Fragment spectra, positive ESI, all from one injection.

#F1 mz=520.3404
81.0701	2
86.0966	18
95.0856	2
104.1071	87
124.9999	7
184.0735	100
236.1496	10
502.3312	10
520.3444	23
[M+H]+ of LPC 18:2, C26H50NO7P (rule-based lipid annotation). RT 593 s.
Fragment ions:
- 86.0966 C5H12N+
- 104.1071 C5H14NO+
- 124.9999 C2H6O4P+
- 184.0735 C5H15NO4P+
- 520.3444 C26H51NO7P+ precursor

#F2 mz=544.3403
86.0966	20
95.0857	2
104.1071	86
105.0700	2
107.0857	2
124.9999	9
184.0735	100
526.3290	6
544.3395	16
Fragments are those of a lysophosphatidylcholine. Mass fits LPC 20:4, C28H50NO7P, as [M+H]+. RT 593 s.
Fragment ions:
- 86.0966 C5H12N+
- 104.1071 C5H14NO+
- 124.9999 C2H6O4P+
- 184.0735 C5H15NO4P+
- 526.3290 C28H49NO6P+
- 544.3395 C28H51NO7P+ precursor

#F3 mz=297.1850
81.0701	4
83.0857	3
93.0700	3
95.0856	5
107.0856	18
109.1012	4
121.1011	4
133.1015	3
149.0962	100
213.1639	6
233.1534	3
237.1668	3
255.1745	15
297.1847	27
Ion formula C20H25O2+; adduct and structure open. RT 594 s.
Fragment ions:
- 81.0701 C6H9+
- 95.0856 C7H11+
- 107.0856 C8H11+
- 149.0962 C10H13O+
- 213.1639 C16H21+
- 255.1745 C18H23O+
- 297.1847 C20H25O2+ precursor

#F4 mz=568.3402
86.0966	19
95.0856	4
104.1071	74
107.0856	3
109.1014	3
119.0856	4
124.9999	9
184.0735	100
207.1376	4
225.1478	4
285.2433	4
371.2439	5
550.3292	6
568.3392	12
Lipid: LPC 22:6 (C30H50NO7P, [M+H]+). Double-bond position and branching are not determined. RT 595 s.
Fragment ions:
- 86.0966 C5H12N+
- 104.1071 C5H14NO+
- 124.9999 C2H6O4P+
- 184.0735 C5H15NO4P+
- 207.1376 C13H19O2+
- 225.1478 C13H21O3+
- 550.3292 C30H49NO6P+
- 568.3392 C30H51NO7P+ precursor

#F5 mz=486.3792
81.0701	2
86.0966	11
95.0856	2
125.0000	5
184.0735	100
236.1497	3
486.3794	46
No confident match or formula. RT 597 s.

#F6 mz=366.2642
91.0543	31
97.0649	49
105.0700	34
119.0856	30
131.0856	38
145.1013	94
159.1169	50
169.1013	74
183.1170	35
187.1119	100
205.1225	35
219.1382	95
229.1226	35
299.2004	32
Ion C21H36NO4+, likely [M+NH4]+ of C21H32O4; structure open. RT 599 s.
Fragment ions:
- 91.0543 C7H7+
- 97.0649 C6H9O+
- 105.0700 C8H9+
- 119.0856 C9H11+
- 131.0856 C10H11+
- 159.1169 C12H15+
- 169.1013 C13H13+
- 183.1170 C14H15+
- 187.1119 C13H15O+
- 205.1225 C13H17O2+
- 219.1382 C14H19O2+
- 299.2004 C20H27O2+

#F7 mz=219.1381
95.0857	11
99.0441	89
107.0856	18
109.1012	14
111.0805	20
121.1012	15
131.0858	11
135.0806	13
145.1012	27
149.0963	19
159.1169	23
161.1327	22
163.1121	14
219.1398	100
Ion formula C14H19O2+; adduct and structure open. RT 601 s.
Fragment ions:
- 95.0857 C7H11+
- 99.0441 C5H7O2+
- 107.0856 C8H11+
- 109.1012 C8H13+
- 111.0805 C7H11O+
- 131.0858 C10H11+
- 135.0806 C9H11O+
- 149.0963 C10H13O+
- 159.1169 C12H15+
- 161.1327 C12H17+
- 163.1121 C11H15O+
- 219.1398 C14H19O2+ precursor

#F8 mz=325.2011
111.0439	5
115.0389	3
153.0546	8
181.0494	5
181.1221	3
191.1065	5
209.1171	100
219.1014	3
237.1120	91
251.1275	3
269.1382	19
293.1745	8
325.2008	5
Best ion formula, uncertain: C18H29O5+. RT 601 s.
Fragment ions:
- 111.0439 C6H7O2+
- 153.0546 C8H9O3+
- 181.0494 C9H9O4+
- 191.1065 C12H15O2+
- 209.1171 C12H17O3+
- 237.1120 C13H17O4+
- 269.1382 C14H21O5+
- 293.1745 C17H25O4+
- 325.2008 C18H29O5+ precursor

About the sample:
Source given for the study: Ocean Environmental Samples
Instrument: Q Exactive
Method: Q Exactive
Data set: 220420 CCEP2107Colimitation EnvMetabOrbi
Keywords: Ocean
MassIVE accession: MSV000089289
